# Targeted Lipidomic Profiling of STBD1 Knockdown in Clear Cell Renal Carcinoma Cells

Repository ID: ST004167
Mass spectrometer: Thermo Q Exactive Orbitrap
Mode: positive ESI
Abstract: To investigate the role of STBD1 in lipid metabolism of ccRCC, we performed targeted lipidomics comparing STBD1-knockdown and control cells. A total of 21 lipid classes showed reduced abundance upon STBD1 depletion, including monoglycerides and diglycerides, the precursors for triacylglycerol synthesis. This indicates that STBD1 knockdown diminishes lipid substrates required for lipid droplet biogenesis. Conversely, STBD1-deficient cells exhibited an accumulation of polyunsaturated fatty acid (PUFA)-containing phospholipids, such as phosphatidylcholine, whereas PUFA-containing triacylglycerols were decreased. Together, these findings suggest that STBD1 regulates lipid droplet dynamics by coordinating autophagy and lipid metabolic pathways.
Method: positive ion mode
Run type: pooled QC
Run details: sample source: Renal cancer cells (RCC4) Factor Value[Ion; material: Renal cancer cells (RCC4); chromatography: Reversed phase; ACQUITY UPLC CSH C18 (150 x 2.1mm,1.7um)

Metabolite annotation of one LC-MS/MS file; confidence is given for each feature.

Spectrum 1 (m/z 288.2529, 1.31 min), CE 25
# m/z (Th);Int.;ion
106.087;1000;C4H12NO2+
88.076;478;C4H10NO+
288.253;375;precursor
227.201;237;C14H27O2+ (loss of C2H7NO)
90.977;144;
170.990;46;
223.136;43;
-> Lauryl diethanolamide, CCCCCCCCCCCC(=O)N(CCO)CCO or a close isomer (C16H33NO3, [M+H]+). Likely class: Fatty Acyls. (p = 0.98).
Chance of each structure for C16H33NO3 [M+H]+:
  16% Lauryl diethanolamide, CCCCCCCCCCCC(=O)N(CCO)CCO
  84% not listed

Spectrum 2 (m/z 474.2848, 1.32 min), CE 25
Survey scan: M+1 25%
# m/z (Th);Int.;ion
119.086;1000;C9H11+
135.080;166;C9H11O+
415.212;80;C24H31O6+ (loss of C3H9N)
281.139;33;
-> The ion is C27H40NO6+. (p = 0.91)

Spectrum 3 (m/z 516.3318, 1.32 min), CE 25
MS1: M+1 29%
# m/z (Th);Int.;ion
102.128;1000;C6H16N+
119.086;173;C9H11+
85.102;105;C6H13+
-> The ion is best explained as C30H46NO6+.
